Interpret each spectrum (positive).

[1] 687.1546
abundant (20-100%): 207.0651 [C11H11O4+],175.0390 [C10H7O3+],147.0440 [C9H7O2+],119.0493 [C8H7O+],91.0547 [C7H7+]
less abundant (5-20%): 351.1074 [C17H19O8+],319.0445 [C15H11O8+]
low abundance (0-5%): 369.1174,179.0704,157.0394,153.0181,109.0289,81.0342,69.0343
Assignment: C32H31O17+; most likely C32H30O17 as [M+H]+. No structure assigned. Likely class: Flavonoids. CE 27.5.
Possible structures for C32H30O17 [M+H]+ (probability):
  0.17 COc1cc(C=CC(=O)OCC2OC(Oc3c(-c4cc(O)c(O)c(O)c4)oc4cc(O)cc(O)c4c3=O)C(O)C(O)C2O)cc(OC)c1O (in silico)
  0.83 none of these

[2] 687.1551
abundant (20-100%): 319.0447 [C15H11O8+],207.0652 [C11H11O4+],175.0390 [C10H7O3+],147.0441 [C9H7O2+],119.0494 [C8H7O+],91.0548 [C7H7+]
less abundant (5-20%): 369.1180 [C17H21O9+],153.0180 [C7H5O4+]
low abundance (0-5%): 273.0390,245.0446,217.0496,179.0698,165.0183,157.0395
Assignment: C32H31O17+; most likely C32H30O17 as [M+H]+. No structure assigned. Likely class: Flavonoids. CE 27.5.
Possible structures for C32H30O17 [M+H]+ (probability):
  0.17 COc1cc(C=CC(=O)OCC2OC(Oc3c(-c4cc(O)c(O)c(O)c4)oc4cc(O)cc(O)c4c3=O)C(O)C(O)C2O)cc(OC)c1O (in silico)
  0.83 none of these

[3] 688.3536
abundant (20-100%): 491.2626,283.1540 [C15H23O5+],93.0704 [C7H9+]
less abundant (5-20%): 163.1117 [C11H15O+],145.1011 [C11H13+],135.1169 [C10H15+],107.0861 [C8H11+],107.0495 [C7H7O+],105.0703 [C8H9+],91.0548 [C7H7+],81.0706 [C6H9+],79.0549 [C6H7+],67.0551 [C5H7+],55.0551 [C4H7+]
Assignment: C33H54NO14+; most likely C33H50O14 as [M+NH4]+. No structure assigned. CE 27.5.

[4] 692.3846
abundant (20-100%): 513.3044,495.2951 [C27H43O8+],423.2734 [C24H39O6+],269.1746 [C15H25O4+],229.1435 [C12H21O4+],109.1015 [C8H13+],107.0859 [C8H11+],93.0704 [C7H9+],91.0548 [C7H7+],83.0861 [C6H11+],81.0705 [C6H9+],79.0549 [C6H7+],67.0550 [C5H7+],55.0550 [C4H7+]
Assignment: C33H58NO14+; most likely C33H54O14 as [M+NH4]+. No structure assigned. CE 27.5.

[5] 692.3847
abundant (20-100%): 495.2954 [C27H43O8+],423.2740 [C24H39O6+],301.1647 [C15H25O6+],269.1747 [C15H25O4+],149.1328 [C11H17+],107.0860 [C8H11+],95.0861 [C7H11+],93.0704 [C7H9+],91.0548 [C7H7+],83.0862 [C6H11+],81.0705 [C6H9+],79.0549 [C6H7+],67.0551 [C5H7+],55.0551 [C4H7+]
Assignment: C33H58NO14+; most likely C33H54O14 as [M+NH4]+. No structure assigned. CE 27.5.

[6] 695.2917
abundant (20-100%): 538.2183 [C28H32N3O8+],506.1923 [C27H28N3O7+],172.0392 [C10H6NO2+],166.0864 [C9H12NO2+],138.0913 [C8H12NO+],110.0969 [C7H12N+]
less abundant (5-20%): 520.2077 [C28H30N3O7+],341.1129 [C18H17N2O5+],325.1179 [C18H17N2O4+],293.0923 [C17H13N2O3+],279.1126 [C17H15N2O2+],265.0974 [C16H13N2O2+],190.0499 [C10H8NO3+],120.0809 [C8H10N+]
Assignment: C35H43N4O11+; most likely C35H42N4O11 as [M+H]+. No structure assigned. Likely class: Tetrapyrroles and derivatives. CE 27.5.

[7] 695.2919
abundant (20-100%): 538.2173 [C25H34N2O11+•],506.1923 [C27H28N3O7+],172.0391 [C10H6NO2+],166.0864 [C9H12NO2+],138.0913 [C8H12NO+],110.0968 [C7H12N+]
less abundant (5-20%): 341.1135 [C18H17N2O5+],325.1182 [C18H17N2O4+],293.0923 [C17H13N2O3+],265.0975 [C16H13N2O2+],190.0496 [C10H8NO3+],120.0809 [C8H10N+],108.0811 [C7H10N+],96.0813 [C6H10N+]
Assignment: C35H43N4O11+; most likely C35H42N4O11 as [M+H]+. No structure assigned. Likely class: Tetrapyrroles and derivatives. CE 27.5.

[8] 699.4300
abundant (20-100%): 523.3992 [C31H55O6+],505.3887 [C31H53O5+],313.2736 [C19H37O3+],267.1590 [C15H23O4+],211.1326 [C12H19O3+],193.1223 [C12H17O2+],95.0860 [C7H11+],85.0291 [C4H5O2+],83.0862 [C6H11+],81.0705 [C6H9+],81.0341 [C5H5O+],71.0863 [C5H11+],67.0550 [C5H7+],57.0708 [C4H9+]
Assignment: The ion is C37H63O12+. CE 27.5.

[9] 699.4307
abundant (20-100%): 523.3997 [C31H55O6+],505.3884 [C31H53O5+],313.2734 [C19H37O3+],267.1592 [C15H23O4+],211.1329 [C12H19O3+],193.1223 [C12H17O2+],95.0861 [C7H11+],95.0497 [C6H7O+],83.0861 [C6H11+],81.0705 [C6H9+],81.0341 [C5H5O+],71.0863 [C5H11+],67.0550 [C5H7+],57.0708 [C4H9+]
Assignment: The ion is C37H63O12+. CE 27.5.

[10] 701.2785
abundant (20-100%): 701.2789 [precursor],669.2527 [C34H38N4NaO9+ loss of CH4O]
less abundant (5-20%): 625.2642 [C33H38N4NaO7+ loss of C2H4O3],512.1787 [C27H27N3NaO6+],486.1998 [C26H29N3NaO5+],359.0994 [C16H15N4O6+],345.1417,321.1212 [C17H18N2NaO3+],179.0554 [C6H11O6+]
low abundance (0-5%): 513.1888,472.1847 [C25H27N3NaO5+],468.1914 [C28H26N3O4+],188.0681,148.0370 [C6H7NNaO2+]
Assignment: C35H42N4NaO10+; most likely C35H42N4O10 as [M+Na]+. No structure assigned. Likely class: Tetrapyrroles and derivatives. CE 27.5.
Possible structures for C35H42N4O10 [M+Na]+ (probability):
  0.40 Hv-NCC-1, COC(=O)C1C(=O)c2c([nH]c(Cc3[nH]c(C=O)c(C)c3CCO)c2C)C1c1[nH]c(CC2NC(=O)C(C(O)CO)=C2C)c(C)c1CCC(=O)O
  0.60 none of these

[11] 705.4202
abundant (20-100%): 543.3677 [C33H51O6+],525.3582 [C33H49O5+],119.0858 [C9H11+],105.0703 [C8H9+],93.0704 [C7H9+],91.0547 [C7H7+],81.0705 [C6H9+],81.0341 [C5H5O+],79.0549 [C6H7+],67.0550 [C5H7+]
less abundant (5-20%): 705.4186 [precursor],131.0855 [C10H11+],95.0860 [C7H11+],55.0551 [C4H7+]
Assignment: The ion is C39H61O11+. CE 27.5.

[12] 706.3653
abundant (20-100%): 509.2746 [C27H41O9+],299.1490 [C15H23O6+],285.1697 [C15H25O5+],211.1329 [C12H19O3+],193.1224 [C12H17O2+],133.1013 [C10H13+],91.0548 [C7H7+],81.0342 [C5H5O+]
less abundant (5-20%): 267.1591 [C15H23O4+],105.0704 [C8H9+],93.0705 [C7H9+],83.0862 [C6H11+],81.0706 [C6H9+],67.0550 [C5H7+]
Assignment: C33H56NO15+; most likely C33H52O15 as [M+NH4]+. No structure assigned. CE 27.5.

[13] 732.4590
abundant (20-100%): 591.4405 [C39H59O4+],315.2318 [C21H31O2+],133.1012 [C10H13+],131.0856 [C10H11+],119.0857 [C9H11+],117.0701 [C9H9+],105.0703 [C8H9+],95.0860 [C7H11+],93.0704 [C7H9+],91.0548 [C7H7+],81.0705 [C6H9+],79.0549 [C6H7+],67.0550 [C5H7+]
less abundant (5-20%): 145.1012 [C11H13+]
Assignment: The ion is C41H67NO8P+. Likely class: Glycerophospholipids. CE 27.5.

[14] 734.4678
abundant (20-100%): 523.3994 [C31H55O6+],313.2736 [C19H37O3+],285.1695 [C15H25O5+],267.1589 [C15H23O4+],211.1327 [C12H19O3+],193.1223 [C12H17O2+],91.0547 [C7H7+],85.0290 [C4H5O2+],83.0862 [C6H11+],81.0706 [C6H9+],81.0342 [C5H5O+],71.0862 [C5H11+],67.0550 [C5H7+],57.0708 [C4H9+]
Assignment: C37H68NO13+; most likely C37H64O13 as [M+NH4]+. No structure assigned. CE 27.5.
Possible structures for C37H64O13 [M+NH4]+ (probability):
  0.11 CCCCCCCCCCCCCCCC(=O)OCC(COC1OC(C(=O)O)C(O)C(O)C1O)OC(=O)CCCCCCCC(O)C=CC=O (in silico)
  0.89 none of these

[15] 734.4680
abundant (20-100%): 523.3994 [C31H55O6+],505.3885 [C31H53O5+],313.2735 [C19H37O3+],285.1695 [C15H25O5+],211.1328 [C12H19O3+],193.1224 [C12H17O2+],81.0341 [C5H5O+],57.0707 [C4H9+]
less abundant (5-20%): 267.1591 [C15H23O4+],95.0860 [C7H11+],83.0861 [C6H11+],81.0705 [C6H9+],71.0863 [C5H11+],67.0550 [C5H7+]
Assignment: C37H68NO13+; most likely C37H64O13 as [M+NH4]+. No structure assigned. CE 27.5.
Possible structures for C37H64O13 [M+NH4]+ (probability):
  0.11 CCCCCCCCCCCCCCCC(=O)OCC(COC1OC(C(=O)O)C(O)C(O)C1O)OC(=O)CCCCCCCC(O)C=CC=O (in silico)
  0.89 none of these

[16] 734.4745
abundant (20-100%): 593.4559 [C39H61O4+],119.0857 [C9H11+],105.0702 [C8H9+],93.0704 [C7H9+],91.0548 [C7H7+],81.0705 [C6H9+],79.0549 [C6H7+],67.0550 [C5H7+]
less abundant (5-20%): 315.2317 [C21H31O2+],133.1012 [C10H13+],131.0856 [C10H11+],107.0859 [C8H11+],95.0860 [C7H11+],55.0551 [C4H7+]
Assignment: Lipid: PE 36:7 (C41H68NO8P, [M+H]+). CE 27.5.

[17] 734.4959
abundant (20-100%): 184.0733 [C5H15NO4P+],125.0000 [C2H6O4P+],86.0970 [C5H12N+]
less abundant (5-20%): 734.4962 [precursor],60.0816 [C3H10N+]
low abundance (0-5%): 523.3990,185.0769,104.1074,98.9846,71.0737
Assignment: C38H73NO10P+; most likely C38H72NO10P as [M+H]+. No structure assigned. Likely class: Glycerophospholipids. CE 27.5.

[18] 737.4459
abundant (20-100%): 575.3953 [C34H55O7+],543.3677 [C33H51O6+],525.3578 [C33H49O5+],517.3517 [C31H49O6+],145.1012 [C11H13+],131.0856 [C10H11+],105.0702 [C8H9+],95.0860 [C7H11+],93.0704 [C7H9+],91.0548 [C7H7+],81.0705 [C6H9+],79.0549 [C6H7+],67.0550 [C5H7+],55.0551 [C4H7+]
Assignment: The ion is C40H65O12+. CE 27.5.

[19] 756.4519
abundant (20-100%): 559.3626 [C33H51O7+],541.3527,285.1694 [C15H25O5+],275.2004 [C18H27O2+],133.1011 [C10H13+],119.0857 [C9H11+],105.0702 [C8H9+],95.0860 [C7H11+],93.0704 [C7H9+],91.0548 [C7H7+],81.0705 [C6H9+],81.0341 [C5H5O+],79.0549 [C6H7+],67.0550 [C5H7+]
Assignment: C39H66NO13+; most likely C39H62O13 as [M+NH4]+. No structure assigned. CE 27.5.

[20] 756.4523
abundant (20-100%): 559.3629 [C33H51O7+],541.3525,349.2371 [C21H33O4+],285.1697 [C15H25O5+],275.2006 [C18H27O2+],133.1013 [C10H13+],119.0858 [C9H11+],105.0703 [C8H9+],93.0704 [C7H9+],91.0548 [C7H7+],81.0705 [C6H9+],81.0342 [C5H5O+],79.0549 [C6H7+],67.0550 [C5H7+]
Assignment: C39H66NO13+; most likely C39H62O13 as [M+NH4]+. No structure assigned. CE 27.5.

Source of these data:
Study organism: Carya illinoinensis
Instrument: Q Exactive
Dataset: Reference metabolome of Carya illinoinensis, several tissues, redundant spectra removed
